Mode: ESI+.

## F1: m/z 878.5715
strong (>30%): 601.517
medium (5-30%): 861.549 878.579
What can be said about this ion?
Ion C45H85NO13P+, likely [M+NH4]+ of C45H81O13P; structure open. Likely class: Glycerophospholipids. RT = 318 s.
Fragment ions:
  m/z 601.517 C39H69O4+
  m/z 861.549 C45H82O13P+
  m/z 878.579 C45H85NO13P+ precursor

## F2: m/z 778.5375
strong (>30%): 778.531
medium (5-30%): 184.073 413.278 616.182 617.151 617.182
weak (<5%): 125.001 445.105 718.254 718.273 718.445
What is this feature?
PC 36:6, C44H76NO8P, [M+H]+; phosphatidylcholine by its class-specific fragments. RT = 320 s.
Fragment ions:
  m/z 125.001 C2H6O4P+
  m/z 184.073 C5H15NO4P+
  m/z 778.531 C44H77NO8P+ precursor

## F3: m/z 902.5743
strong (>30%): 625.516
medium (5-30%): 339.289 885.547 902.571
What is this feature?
[M+NH4]+ of PI 38:5, C47H81O13P (rule-based lipid annotation). RT = 320 s.
Fragment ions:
  m/z 339.289 C21H39O3+
  m/z 885.547 C47H82O13P+
  m/z 902.571 C47H85NO13P+ precursor

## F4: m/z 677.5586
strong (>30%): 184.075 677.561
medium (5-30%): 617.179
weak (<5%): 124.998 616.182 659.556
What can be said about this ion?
Level 3: SM 32:0;O2 | C37H77N2O6P | [M+H]+. RT = 325 s.
Fragment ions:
  m/z 124.998 C4HN2O3+
  m/z 184.075 C12H10NO+
  m/z 677.561 C37H78N2O6P+ precursor

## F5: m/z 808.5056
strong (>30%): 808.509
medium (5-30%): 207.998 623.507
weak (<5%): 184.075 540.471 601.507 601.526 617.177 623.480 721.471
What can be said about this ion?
[M+H]+ of PS 38:6, C44H74NO10P (rule-based lipid annotation). RT = 337 s.
Fragment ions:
  m/z 623.480 C37H68O5P+
  m/z 808.509 C44H75NO10P+ precursor

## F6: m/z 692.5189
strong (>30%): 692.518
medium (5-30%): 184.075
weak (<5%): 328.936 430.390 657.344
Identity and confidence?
[M+H]+ of PC 29:0, C37H74NO8P (rule-based lipid annotation). RT = 340 s.
Fragment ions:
  m/z 184.075 C12H10NO+
  m/z 430.390 C25H52NO4+
  m/z 692.518 C37H75NO8P+ precursor

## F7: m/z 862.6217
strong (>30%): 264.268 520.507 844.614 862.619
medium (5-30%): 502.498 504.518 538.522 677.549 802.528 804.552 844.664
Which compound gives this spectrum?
Tentative: Hex2Cer 18:1;O2/16:0 (C46H87NO13, [M+H]+). Double-bond positions are not determined. Class: dihexosylceramide. RT = 348 s.
Fragment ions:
  m/z 264.268 C18H34N+
  m/z 520.507 C34H66NO2+
  m/z 844.614 C46H86NO12+
  m/z 862.619 C46H88NO13+ precursor

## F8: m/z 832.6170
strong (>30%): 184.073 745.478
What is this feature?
Precursor ion composition C49H87NO7P+; no structure assigned. RT = 353 s.
Fragment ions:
  m/z 184.073 C5H15NO4P+

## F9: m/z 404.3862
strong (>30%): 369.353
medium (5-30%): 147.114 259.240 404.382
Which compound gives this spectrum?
Ion formula C27H50NO+; adduct and structure open. Likely class: Steroids and steroid derivatives. RT = 360 s.
Fragment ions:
  m/z 369.353 C27H45+

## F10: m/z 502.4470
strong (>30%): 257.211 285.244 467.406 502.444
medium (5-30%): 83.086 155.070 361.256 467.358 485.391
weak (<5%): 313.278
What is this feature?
Fragments are those of a diacylglycerol. Mass fits DG 12:0_14:0, C29H56O5, as [M+NH4]+. Branching and the place of the chain on the backbone are not determined. RT = 363 s.
Fragment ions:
  m/z 83.086 C6H11+
  m/z 155.070 C8H11O3+
  m/z 257.211 C15H29O3+
  m/z 285.244 C17H33O3+
  m/z 502.444 C29H60NO5+ precursor

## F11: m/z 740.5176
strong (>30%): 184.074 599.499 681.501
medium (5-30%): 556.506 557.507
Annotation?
Ion formula C41H75NO8P+; adduct and structure open. Likely class: Glycerophospholipids. RT = 363 s.
Fragment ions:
  m/z 184.074 C5H15NO4P+
  m/z 557.507 C34H70O3P+

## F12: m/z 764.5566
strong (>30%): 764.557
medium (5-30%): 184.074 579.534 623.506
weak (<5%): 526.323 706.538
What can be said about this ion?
[M+H]+ of PC O-36:6, C44H78NO7P (rule-based lipid annotation). RT = 364 s.
Fragment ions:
  m/z 184.074 C5H15NO4P+
  m/z 579.534 C37H71O4+
  m/z 623.506 C41H67O4+
  m/z 764.557 C44H79NO7P+ precursor

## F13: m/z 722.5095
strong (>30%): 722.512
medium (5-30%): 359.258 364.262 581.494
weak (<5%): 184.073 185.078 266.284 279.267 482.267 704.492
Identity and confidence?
Ion formula C41H73NO7P+; adduct and structure open. Likely class: Glycerophospholipids. RT = 378 s.
Fragment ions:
  m/z 184.073 C5H15NO4P+
  m/z 266.284 C18H36N+
  m/z 279.267 C19H35O+
  m/z 359.258 C23H35O3+
  m/z 482.267 C25H41NO6P+
  m/z 581.494 C39H65O3+
  m/z 722.512 C41H73NO7P+ precursor

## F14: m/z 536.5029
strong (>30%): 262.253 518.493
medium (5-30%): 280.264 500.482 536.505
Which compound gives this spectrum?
Ion C34H66NO3+, likely [M+H]+ of C34H65NO3; structure open. Likely class: Sphingolipids. RT = 381 s.
Fragment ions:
  m/z 262.253 C18H32N+
  m/z 280.264 C18H34NO+
  m/z 500.482 C34H62NO+
  m/z 518.493 C34H64NO2+
  m/z 536.505 C34H66NO3+ precursor

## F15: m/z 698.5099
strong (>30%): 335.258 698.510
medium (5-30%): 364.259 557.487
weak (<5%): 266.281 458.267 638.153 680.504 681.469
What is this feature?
Ion C39H73NO7P+, likely [M+H]+ of C39H72NO7P; structure open. Likely class: Glycerophospholipids. RT = 381 s.
Fragment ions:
  m/z 335.258 C21H35O3+
  m/z 364.259 C18H39NO4P+
  m/z 458.267 C23H41NO6P+
  m/z 680.504 C39H71NO6P+
  m/z 698.510 C39H73NO7P+ precursor

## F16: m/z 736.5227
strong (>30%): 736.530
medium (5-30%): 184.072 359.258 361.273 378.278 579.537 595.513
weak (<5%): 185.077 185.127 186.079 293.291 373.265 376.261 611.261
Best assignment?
ether phosphatidylcholine; PC O-34:6; C42H74NO7P; [M+H]+. RT = 389 s.
Fragment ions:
  m/z 184.072 C5H15NO4P+
  m/z 359.258 C23H35O3+
  m/z 361.273 C23H37O3+
  m/z 579.537 C37H71O4+
  m/z 736.530 C42H75NO7P+ precursor

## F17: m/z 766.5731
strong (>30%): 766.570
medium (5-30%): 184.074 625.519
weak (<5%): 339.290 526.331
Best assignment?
Lipid: PC O-36:5 (C44H80NO7P, [M+H]+). RT = 390 s.
Fragment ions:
  m/z 184.074 C5H15NO4P+
  m/z 339.290 C21H39O3+
  m/z 526.331 C28H49NO6P+
  m/z 766.570 C44H81NO7P+ precursor

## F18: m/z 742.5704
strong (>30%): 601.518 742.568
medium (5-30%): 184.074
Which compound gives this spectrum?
Lipid: PC O-34:3 (C42H80NO7P, [M+H]+). Only the total of carbons and double bonds is known. RT = 393 s.
Fragment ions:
  m/z 184.074 C5H15NO4P+
  m/z 601.518 C39H69O4+
  m/z 742.568 C42H81NO7P+ precursor

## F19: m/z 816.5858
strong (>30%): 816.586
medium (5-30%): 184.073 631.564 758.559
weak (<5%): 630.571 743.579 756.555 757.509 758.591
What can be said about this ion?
Lipid: PC O-40:8 (C48H82NO7P, [M+H]+). RT = 397 s.
Fragment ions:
  m/z 184.073 C5H15NO4P+
  m/z 631.564 C41H75O4+
  m/z 758.559 C46H79O6P+•
  m/z 816.586 C48H83NO7P+ precursor

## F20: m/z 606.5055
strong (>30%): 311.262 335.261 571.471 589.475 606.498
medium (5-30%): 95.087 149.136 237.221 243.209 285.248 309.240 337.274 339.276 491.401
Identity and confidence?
The ion is best explained as C37H68NO5+. RT = 406 s.
Fragment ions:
  m/z 237.221 C16H29O+
  m/z 311.262 C22H33N+•
  m/z 337.274 C21H37O3+
  m/z 571.471 C37H63O4+

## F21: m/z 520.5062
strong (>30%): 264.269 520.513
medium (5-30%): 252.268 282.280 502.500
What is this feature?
ceramide; Cer 18:1;O2/16:0; C34H67NO3; [M+H-H2O]+. RT = 408 s.
Fragment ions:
  m/z 252.268 C17H34N+
  m/z 264.269 C18H34N+
  m/z 282.280 C18H36NO+
  m/z 502.500 C34H64NO+
  m/z 520.513 C34H66NO2+ precursor

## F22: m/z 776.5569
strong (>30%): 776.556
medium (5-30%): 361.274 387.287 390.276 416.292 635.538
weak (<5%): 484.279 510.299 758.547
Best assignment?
Ion C45H79NO7P+, likely [M+H]+ of C45H78NO7P; structure open. Likely class: Glycerophospholipids. RT = 412 s.
Fragment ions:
  m/z 361.274 C23H37O3+
  m/z 387.287 C25H39O3+
  m/z 390.276 C20H41NO4P+
  m/z 416.292 C22H43NO4P+
  m/z 484.279 C25H43NO6P+
  m/z 510.299 C27H45NO6P+
  m/z 758.547 C45H77NO6P+
  m/z 776.556 C45H79NO7P+ precursor

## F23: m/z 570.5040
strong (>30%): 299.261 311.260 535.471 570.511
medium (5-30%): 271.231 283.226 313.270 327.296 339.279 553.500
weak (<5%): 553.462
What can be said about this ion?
Formula only (level 4): ion C34H68NO5+; adduct uncertain. RT = 424 s.
Fragment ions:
  m/z 283.226 C17H31O3+
  m/z 299.261 C21H33N+•
  m/z 311.260 C22H33N+•
  m/z 535.471 C34H63O4+
  m/z 570.511 C34H68NO5+ precursor

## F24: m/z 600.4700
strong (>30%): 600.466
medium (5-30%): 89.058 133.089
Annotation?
Ion formula C30H66NO10+; adduct and structure open. Likely class: Organooxygen compounds. RT = 437 s

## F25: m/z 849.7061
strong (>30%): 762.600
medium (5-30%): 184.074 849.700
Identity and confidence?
Ion formula C47H98N2O8P+; adduct and structure open. RT = 441 s.
Fragment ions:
  m/z 184.074 C5H15NO4P+
  m/z 762.600 C42H85NO8P+
  m/z 849.700 C47H98N2O8P+ precursor

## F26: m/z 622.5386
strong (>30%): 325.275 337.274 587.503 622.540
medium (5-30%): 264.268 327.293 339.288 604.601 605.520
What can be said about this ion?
Fragments are those of a diacylglycerol. Mass fits DG 17:1_18:2, C38H68O5, as [M+NH4]+. RT = 442 s.
Fragment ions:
  m/z 264.268 C18H34N+
  m/z 325.275 C20H37O3+
  m/z 337.274 C21H37O3+
  m/z 339.288 C21H39O3+
  m/z 587.503 C38H67O4+
  m/z 622.540 C38H72NO5+ precursor

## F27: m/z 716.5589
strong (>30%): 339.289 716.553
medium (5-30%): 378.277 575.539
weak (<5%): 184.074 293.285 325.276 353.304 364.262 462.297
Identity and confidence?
The ion is best explained as C40H79NO7P+. RT = 443 s.
Fragment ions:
  m/z 184.074 C5H15NO4P+
  m/z 293.285 C20H37O+
  m/z 339.289 C21H39O3+
  m/z 353.304 C22H41O3+
  m/z 462.297 C23H45NO6P+
  m/z 575.539 C38H71O3+
  m/z 716.553 C40H79NO7P+ precursor

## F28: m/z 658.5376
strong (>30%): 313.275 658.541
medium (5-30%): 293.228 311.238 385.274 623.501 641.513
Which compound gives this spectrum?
Lipid: DG 16:0_22:6 (C41H68O5, [M+NH4]+). RT = 445 s.
Fragment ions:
  m/z 293.228 C22H29+
  m/z 311.238 C22H31O+
  m/z 313.275 C19H37O3+
  m/z 385.274 C25H37O3+
  m/z 623.501 C41H67O4+
  m/z 641.513 C41H69O5+
  m/z 658.541 C41H72NO5+ precursor

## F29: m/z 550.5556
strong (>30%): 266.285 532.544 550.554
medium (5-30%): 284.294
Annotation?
Ion formula C36H72NO2+; adduct and structure open. RT = 452 s.
Fragment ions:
  m/z 266.285 C18H36N+
  m/z 284.294 C18H38NO+
  m/z 532.544 C36H70NO+
  m/z 550.554 C36H72NO2+ precursor

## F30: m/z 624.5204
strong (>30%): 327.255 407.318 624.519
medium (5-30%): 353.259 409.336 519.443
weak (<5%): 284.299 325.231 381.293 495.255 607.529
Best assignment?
Ion formula C37H70NO6+; adduct and structure open. Likely class: Glycerolipids. RT = 452 s.
Fragment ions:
  m/z 407.318 C25H43O4+
  m/z 519.443 C33H59O4+
  m/z 624.519 C37H70NO6+ precursor

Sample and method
Source: Homo sapiens
Study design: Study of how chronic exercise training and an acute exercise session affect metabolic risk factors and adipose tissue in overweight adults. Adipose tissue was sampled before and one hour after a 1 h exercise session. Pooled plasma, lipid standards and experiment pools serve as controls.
Treatment: before acute exercise
Material: subcutaneous adipose tissue
Method: QTOF positive mode
Dataset: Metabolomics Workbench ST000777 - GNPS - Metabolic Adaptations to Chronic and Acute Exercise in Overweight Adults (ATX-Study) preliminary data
